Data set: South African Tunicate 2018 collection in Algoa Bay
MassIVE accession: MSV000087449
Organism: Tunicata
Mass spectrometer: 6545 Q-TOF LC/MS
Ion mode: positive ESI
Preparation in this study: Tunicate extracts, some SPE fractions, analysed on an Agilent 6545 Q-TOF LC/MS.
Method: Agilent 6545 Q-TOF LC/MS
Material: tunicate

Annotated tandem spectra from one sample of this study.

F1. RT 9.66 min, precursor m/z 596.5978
Major, above 30% of base peak: m/z 57.070 [C4H9+] 70.065 71.085 [C5H11+] 88.075 102.091 283.263 [C18H35O2+]
Moderate, 10-30%: m/z 59.049 [C3H7O+] 69.070 [C5H9+] 81.070 [C6H9+] 83.086 85.101 [C6H13+] 284.266 358.365
Minor, below 10%: m/z 60.044 91.053 [C7H7+] 106.085 311.292 340.357 [C22H46NO+]
Result: Ion formula C38H78NO3+; adduct and structure open. Estimated probability 0.99.

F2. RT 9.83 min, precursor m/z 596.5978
Major, above 30% of base peak: m/z 596.598 [precursor]
Moderate, 10-30%: m/z 340.357 [C22H46NO+]
Minor, below 10%: m/z 57.069 [C4H9+] 88.075 [C4H10NO+] 121.099 155.105 181.081 189.127 191.143 [C13H19O+] 238.174 283.264 [C18H35O2+] 284.266 312.325 [C20H42NO+] 313.323 341.363 541.376 564.320 579.470
Result: Ion formula C38H78NO3+; adduct and structure open. Estimated probability 0.90.

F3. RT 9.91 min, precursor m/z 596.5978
Major, above 30% of base peak: m/z 596.598 [precursor]
Moderate, 10-30%: m/z 283.264 [C18H35O2+] 340.356 [C22H46NO+]
Minor, below 10%: m/z 55.017 [C3H3O+] 59.061 83.049 [C5H7O+] 121.102 171.117 183.139 207.112 213.161 284.267 311.290 312.325 [C20H42NO+] 329.224 341.361 342.258 379.225
Result: Ion formula C38H78NO3+; adduct and structure open. Estimated probability 0.94.
Candidates for C38H77NO3 [M+H]+, with the chance of each: pentatriacontan-18-yl N-(2-hydroxyethyl)carbamate, CCCCCCCCCCCCCCCCCC(CCCCCCCCCCCCCCCCC)OC(=O)NCCO (8%); 2-[2-hydroxyethyl(octadecyl)amino]ethyl hexadecanoate, CCCCCCCCCCCCCCCCCCN(CCO)CCOC(=O)CCCCCCCCCCCCCCC (5%); something else (87%)

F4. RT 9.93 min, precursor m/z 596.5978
Major, above 30% of base peak: m/z 57.070 [C4H9+] 88.075 102.090 283.262 [C18H35O2+]
Moderate, 10-30%: m/z 70.065 71.084 81.070 [C6H9+] 85.101 [C6H13+] 95.086 [C7H11+] 341.358
Minor, below 10%: m/z 58.073 69.069 [C5H9+] 72.089 73.028 [C3H5O2+] 109.102 [C8H13+] 177.128 [C12H17O+] 312.324 340.359 [C22H46NO+]
Result: Ion formula C38H78NO3+; adduct and structure open. Estimated probability 0.99.

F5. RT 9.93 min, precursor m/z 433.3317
Major, above 30% of base peak: m/z 57.071 [C4H9+] 69.070 [C5H9+] 81.069 [C6H9+] 119.085 [C9H11+] 145.100 149.023 [C8H5O3+] 159.116 [C12H15+] 163.108
Moderate, 10-30%: m/z 58.072 69.033 [C4H5O+] 83.085 [C6H11+] 85.100 [C6H13+] 100.077 107.083 131.086 [C10H11+] 133.102 [C10H13+] 147.079 150.027
Result: Ion formula C27H45O4+; adduct and structure open. Estimated probability 0.95.

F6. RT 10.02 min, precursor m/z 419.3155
Major, above 30% of base peak: m/z 57.070 [C4H9+] 65.039 [C5H5+] 121.028 [C7H5O2+] 149.023 [C8H5O3+]
Moderate, 10-30%: m/z 71.085 [C5H11+] 93.034 [C6H5O+] 150.027
Minor, below 10%: m/z 58.073 59.049 77.038 85.102 94.037 122.030 122.042 135.080 137.096 150.097 268.138
Result: Level 2: Diisononyl phthalate | C26H42O4 | [M+H]+ | CC(C)CCCCCCOC(=O)c1ccccc1C(=O)OCCCCCCC(C)C Stereochemistry is not determined. Belongs to Benzenoids / Benzene and substituted derivatives.

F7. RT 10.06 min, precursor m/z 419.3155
Major, above 30% of base peak: m/z 57.070 [C4H9+] 71.085 [C5H11+] 149.023 [C8H5O3+]
Minor, below 10%: m/z 55.055 58.074 65.038 [C5H5+] 69.069 71.049 72.089 81.068 85.101 [C6H13+] 93.070 95.084 111.041 121.029 150.027 175.148 262.082
Result: C26H42O4, seen as [M+H]+. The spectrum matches Diisononyl phthalate, CC(C)CCCCCCOC(=O)c1ccccc1C(=O)OCCCCCCC(C)C (MSI level 2). Regioisomers cannot be ruled out by MS2. Belongs to Benzenoids > Benzene and substituted derivatives.

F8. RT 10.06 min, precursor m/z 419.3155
Major, above 30% of base peak: m/z 57.071 [C4H9+] 65.039 [C5H5+] 149.023 [C8H5O3+]
Moderate, 10-30%: m/z 55.055 71.086 [C5H11+] 93.033 [C6H5O+] 121.028 [C7H5O2+] 150.027
Minor, below 10%: m/z 81.069 85.100 91.054 93.068 94.036 95.085 122.033 159.114 186.048 215.100
Result: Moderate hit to Diisononyl phthalate, CC(C)CCCCCCOC(=O)c1ccccc1C(=O)OCCCCCCC(C)C; C26H42O4 as [M+H]+. The formula is firmer than the structure. Class: Benzenoids / Benzene and substituted derivatives.

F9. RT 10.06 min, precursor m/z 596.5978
Major, above 30% of base peak: m/z 596.597 [precursor]
Moderate, 10-30%: m/z 340.357 [C22H46NO+]
Minor, below 10%: m/z 88.076 [C4H10NO+] 93.071 109.100 147.120 155.109 177.124 221.077 283.261 284.266 311.299 312.205 312.326 [C20H42NO+] 327.194 341.364 343.358 [C22H47O2+] 579.510
Result: Ion formula C38H78NO3+; adduct and structure open. Estimated probability 0.95.
Candidates for C38H77NO3 [M+H]+, with the chance of each: pentatriacontan-18-yl N-(2-hydroxyethyl)carbamate, CCCCCCCCCCCCCCCCCC(CCCCCCCCCCCCCCCCC)OC(=O)NCCO (9%); 2-[2-hydroxyethyl(octadecyl)amino]ethyl hexadecanoate, CCCCCCCCCCCCCCCCCCN(CCO)CCOC(=O)CCCCCCCCCCCCCCC (8%); something else (83%)

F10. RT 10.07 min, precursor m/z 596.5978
Major, above 30% of base peak: m/z 55.055 [C4H7+] 57.070 [C4H9+] 70.065 71.086 [C5H11+] 88.075 102.091 283.263 [C18H35O2+]
Moderate, 10-30%: m/z 69.070 [C5H9+] 71.068 74.023 76.040 83.085 [C6H11+] 85.100 89.079 95.085 [C7H11+] 107.086 [C8H11+] 146.108 [C11H14+•] 340.357 [C22H46NO+]
Result: Ion formula C38H78NO3+; adduct and structure open. Estimated probability 0.99.

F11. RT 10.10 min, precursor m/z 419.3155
Major, above 30% of base peak: m/z 57.070 [C4H9+] 71.085 [C5H11+] 149.023 [C8H5O3+]
Moderate, 10-30%: m/z 85.101 [C6H13+] 121.028 [C7H5O2+]
Minor, below 10%: m/z 55.017 55.055 58.072 69.068 71.049 72.089 93.034 [C6H5O+] 93.070 109.027 131.086 150.027 153.054 309.222
Result: C26H42O4, seen as [M+H]+. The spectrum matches Diisononyl phthalate, CC(C)CCCCCCOC(=O)c1ccccc1C(=O)OCCCCCCC(C)C (MSI level 2). Ambiguous: Maxacalcitol (C=C1C(=CC=C2CCCC3(C)C2CCC3C(C)OCCC(C)(C)O)CC(O)CC1O) fits too. Belongs to Benzenoids > Benzene and substituted derivatives.

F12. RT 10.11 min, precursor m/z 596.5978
Major, above 30% of base peak: m/z 57.070 [C4H9+] 70.065 71.084 88.076 102.091 283.263 [C18H35O2+]
Moderate, 10-30%: m/z 55.053 58.073 67.055 72.088 73.028 [C3H5O2+] 81.069 85.100 87.044 [C4H7O2+] 95.085 [C7H11+] 284.264 341.359
Minor, below 10%: m/z 117.070 [C9H9+]
Result: Ion formula C38H78NO3+; adduct and structure open. Estimated probability 0.99.

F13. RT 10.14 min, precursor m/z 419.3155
Major, above 30% of base peak: m/z 57.070 [C4H9+] 65.039 [C5H5+] 71.085 [C5H11+] 93.033 [C6H5O+] 121.028 [C7H5O2+] 149.023 [C8H5O3+]
Moderate, 10-30%: m/z 85.101 150.027
Minor, below 10%: m/z 58.073 72.089 77.036 83.086 92.924 95.084 121.099 122.031 125.062 131.079
Result: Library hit: Diisononyl phthalate; C26H42O4; [M+H]+; CC(C)CCCCCCOC(=O)c1ccccc1C(=O)OCCCCCCC(C)C. Regioisomers cannot be ruled out by MS2. (Benzenoids > Benzene and substituted derivatives)

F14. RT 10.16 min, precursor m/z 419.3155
Major, above 30% of base peak: m/z 57.070 [C4H9+] 65.038 [C5H5+] 71.085 [C5H11+] 121.027 149.023 [C8H5O3+]
Moderate, 10-30%: m/z 72.089 93.032 150.026
Minor, below 10%: m/z 55.054 66.042 81.071 95.086 109.102 115.054 123.034 125.006 151.029 282.223
Result: C26H42O4, seen as [M+H]+. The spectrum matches Diisononyl phthalate, CC(C)CCCCCCOC(=O)c1ccccc1C(=O)OCCCCCCC(C)C (MSI level 2). A positional isomer or stereoisomer could give the same spectrum. Belongs to Benzene and substituted derivatives.

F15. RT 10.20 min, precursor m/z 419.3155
Major, above 30% of base peak: m/z 57.070 [C4H9+] 71.086 [C5H11+] 85.101 [C6H13+] 149.023 [C8H5O3+]
Minor, below 10%: m/z 58.073 72.090 86.104 150.026 157.103 165.128 167.033 [C8H7O4+] 179.065 199.112 297.235 403.194 405.340
Result: Precursor ion composition C26H43O4+; no structure assigned.

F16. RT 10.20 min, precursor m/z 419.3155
Major, above 30% of base peak: m/z 57.071 [C4H9+] 71.085 [C5H11+] 149.023 [C8H5O3+]
Moderate, 10-30%: m/z 85.101 [C6H13+] 150.026
Minor, below 10%: m/z 65.039 72.089 81.909 93.034 121.027 149.130 151.027 151.076 172.138 216.079 251.149 297.166 391.229
Result: [M+H]+, C26H42O4, CC(C)CCCCCCOC(=O)c1ccccc1C(=O)OCCCCCCC(C)C, Diisononyl phthalate [level 2] Stereochemistry is not determined. Class: Benzenoids / Benzene and substituted derivatives.

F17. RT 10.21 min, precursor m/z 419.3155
Major, above 30% of base peak: m/z 57.070 [C4H9+] 71.085 [C5H11+] 149.023 [C8H5O3+]
Moderate, 10-30%: m/z 85.101 [C6H13+] 150.026
Minor, below 10%: m/z 55.054 58.073 65.038 72.087 86.104 107.083 109.100 121.030 161.095 186.047 220.126 235.146 316.740
Result: Neutral formula C26H42O4 ([M+H]+); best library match Diisononyl phthalate, SMILES c1(C(=O)OCCCCCCC(C)C)ccccc1C(=O)OCCCCCCC(C)C. No standard was run, so an isomer is possible. Belongs to Benzenoids / Benzene and substituted derivatives.

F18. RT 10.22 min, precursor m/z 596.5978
Major, above 30% of base peak: m/z 596.598 [precursor]
Moderate, 10-30%: m/z 283.263 [C18H35O2+] 340.357 [C22H46NO+]
Minor, below 10%: m/z 71.084 110.103 135.079 135.117 [C10H15+] 140.105 161.133 [C12H17+] 195.100 223.147 230.196 299.305 312.328 333.166 342.263 358.372 391.265
Result: Ion formula C38H78NO3+; adduct and structure open. Estimated probability 0.93.

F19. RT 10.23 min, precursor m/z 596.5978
Major, above 30% of base peak: m/z 57.070 [C4H9+] 71.086 [C5H11+] 88.075
Moderate, 10-30%: m/z 55.053 [C4H7+] 69.071 [C5H9+] 72.082 81.069 [C6H9+] 102.091 106.086 135.116 [C10H15+] 283.263 [C18H35O2+] 312.327 [C20H42NO+] 340.360
Minor, below 10%: m/z 70.065 82.066 100.076 284.262 341.362
Result: Ion formula C38H78NO3+; adduct and structure open. Estimated probability 0.99.

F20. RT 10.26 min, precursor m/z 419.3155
Major, above 30% of base peak: m/z 57.070 [C4H9+] 65.038 [C5H5+] 93.034 [C6H5O+] 121.029 [C7H5O2+] 149.023 [C8H5O3+]
Moderate, 10-30%: m/z 71.084 179.080 180.095 186.049 228.975
Minor, below 10%: m/z 93.114 122.032 125.061 165.070
Result: [M+H]+, C26H42O4, CC(C)CCCCCCOC(=O)c1ccccc1C(=O)OCCCCCCC(C)C, Diisononyl phthalate [level 2] Regioisomers cannot be ruled out by MS2. Belongs to Benzenoids / Benzene and substituted derivatives.

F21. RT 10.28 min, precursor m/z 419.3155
Major, above 30% of base peak: m/z 57.071 [C4H9+] 71.086 [C5H11+] 149.022 [C8H5O3+]
Moderate, 10-30%: m/z 81.068 89.059 121.028 [C7H5O2+] 165.070 [C13H9+] 168.138 262.080
Minor, below 10%: m/z 65.038 [C5H5+] 150.025 151.028 172.031 213.162 255.120 271.196 279.061 331.297
Result: C26H43O4+; most likely C26H42O4 as [M+H]+. No structure assigned. Likely class: Benzene and substituted derivatives. Estimated probability 0.95.
Candidates for C26H42O4 [M+H]+, with the chance of each: Diisononyl phthalate, CC(C)CCCCCCOC(=O)c1ccccc1C(=O)OCCCCCCC(C)C (30%); Bis(3,5,5-trimethylhexyl) phthalate, CC(CCOC(=O)c1ccccc1C(=O)OCCC(C)CC(C)(C)C)CC(C)(C)C (7%); Octyl decyl phthalate, CCCCCCCCCCOC(=O)c1ccccc1C(=O)OCCCCCCCC (5%); Dinonyl phthalate, CCCCCCCCCOC(=O)c1ccccc1C(=O)OCCCCCCCCC (4%); CC(C)CCCCCCCOC(=O)c1ccccc1C(=O)OCCCCCC(C)C (4%); something else (50%)

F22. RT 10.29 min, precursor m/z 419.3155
Major, above 30% of base peak: m/z 57.070 [C4H9+] 65.039 [C5H5+] 71.086 [C5H11+] 149.024 [C8H5O3+]
Moderate, 10-30%: m/z 55.054 58.072 66.040 93.033 [C6H5O+] 121.028 [C7H5O2+]
Minor, below 10%: m/z 69.069 91.054 150.022 186.052 217.014
Result: [M+H]+ of Diisononyl phthalate (C26H42O4); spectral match. CC(C)CCCCCCOC(=O)c1ccccc1C(=O)OCCCCCCC(C)C Isomers are not excluded. Class: Benzenoids > Benzene and substituted derivatives.

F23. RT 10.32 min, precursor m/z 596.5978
Major, above 30% of base peak: m/z 57.070 [C4H9+] 71.086 [C5H11+] 83.086 [C6H11+] 88.076 102.091 283.264 [C18H35O2+]
Moderate, 10-30%: m/z 69.070 [C5H9+] 70.065 72.079 73.027 81.070 [C6H9+] 89.077 90.052 109.099 111.082 142.077 340.355 359.373
Result: Ion formula C38H78NO3+; adduct and structure open. Estimated probability 0.99.

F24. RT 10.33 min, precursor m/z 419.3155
Major, above 30% of base peak: m/z 57.070 [C4H9+] 71.085 [C5H11+] 93.035 121.027 149.024 [C8H5O3+]
Moderate, 10-30%: m/z 69.070 125.057
Minor, below 10%: m/z 55.055 94.036 150.027 358.958
Result: [M+H]+, C26H42O4, C(C)(C)CCCCCCOC(=O)c1ccccc1C(=O)OCCCCCCC(C)C, Diisononyl phthalate [level 2] No standard was run, so an isomer is possible. Compound class: Benzene and substituted derivatives.

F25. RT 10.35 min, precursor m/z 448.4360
Major, above 30% of base peak: m/z 57.070 [C4H9+] 89.059
Moderate, 10-30%: m/z 55.054 [C4H7+] 69.033 [C4H5O+] 71.085 [C5H11+] 85.101 [C6H13+]
Minor, below 10%: m/z 58.073 90.062 95.086 97.101 [C7H13+] 151.096 [C6H15O4+] 151.115 295.177 418.308
Result: C26H58NO4+; most likely C26H54O4 as [M+NH4]+. No structure assigned. Likely class: Organooxygen compounds. Estimated probability 0.94.
Candidates for C26H54O4 [M+NH4]+, with the chance of each: 2-[2-(2-icosoxyethoxy)ethoxy]ethanol, CCCCCCCCCCCCCCCCCCCCOCCOCCOCCO (49%); 1-[2-[2-(2-decoxyethoxy)ethoxy]ethoxy]decane, CCCCCCCCCCOCCOCCOCCOCCCCCCCCCC (10%); something else (41%)

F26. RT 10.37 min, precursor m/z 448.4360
Major, above 30% of base peak: m/z 57.070 [C4H9+] 71.086 [C5H11+] 85.100 [C6H13+] 89.059
Moderate, 10-30%: m/z 58.073 188.142
Minor, below 10%: m/z 82.070 107.085 [C8H11+] 128.986
Result: C26H58NO4+; most likely C26H54O4 as [M+NH4]+. No structure assigned. Likely class: Organooxygen compounds. Estimated probability 0.96.
Candidates for C26H54O4 [M+NH4]+, with the chance of each: 2-[2-(2-icosoxyethoxy)ethoxy]ethanol, CCCCCCCCCCCCCCCCCCCCOCCOCCOCCO (49%); 1-[2-[2-(2-decoxyethoxy)ethoxy]ethoxy]decane, CCCCCCCCCCOCCOCCOCCOCCCCCCCCCC (10%); something else (41%)

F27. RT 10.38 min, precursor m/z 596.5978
Major, above 30% of base peak: m/z 55.055 [C4H7+] 57.070 [C4H9+] 70.064 71.085 [C5H11+] 83.085 [C6H11+] 84.088 88.075 102.090 311.291
Moderate, 10-30%: m/z 56.049 72.089 93.068 95.049 [C6H7O+] 119.085 [C9H11+] 159.114 283.260 284.270 285.268
Result: Ion formula C38H78NO3+; adduct and structure open. Estimated probability 0.99.

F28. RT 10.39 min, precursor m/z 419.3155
Major, above 30% of base peak: m/z 57.070 [C4H9+] 71.085 [C5H11+] 149.023 [C8H5O3+]
Moderate, 10-30%: m/z 121.027 [C7H5O2+]
Minor, below 10%: m/z 67.054 72.089 85.100 [C6H13+] 93.035 129.070 150.027 174.106 201.038 295.154 338.227
Result: Diisononyl phthalate, C26H42O4, [M+H]+, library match (level 2). SMILES CC(C)CCCCCCOC(=O)c1ccccc1C(=O)OCCCCCCC(C)C No standard was run, so an isomer is possible. Class: Benzenoids / Benzene and substituted derivatives.

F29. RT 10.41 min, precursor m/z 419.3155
Major, above 30% of base peak: m/z 57.069 [C4H9+] 71.086 [C5H11+] 149.023 [C8H5O3+]
Moderate, 10-30%: m/z 85.101 [C6H13+]
Minor, below 10%: m/z 58.076 72.088 86.104 121.030 121.091 167.106 186.049 209.127 240.238 307.982
Result: Diisononyl phthalate, C26H42O4, [M+H]+, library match (level 2). SMILES CC(C)CCCCCCOC(=O)c1ccccc1C(=O)OCCCCCCC(C)C Ambiguous: Maxacalcitol (C=C1C(=CC=C2CCCC3(C)C2CCC3C(C)OCCC(C)(C)O)CC(O)CC1O) fits too. Class: Benzenoids > Benzene and substituted derivatives.
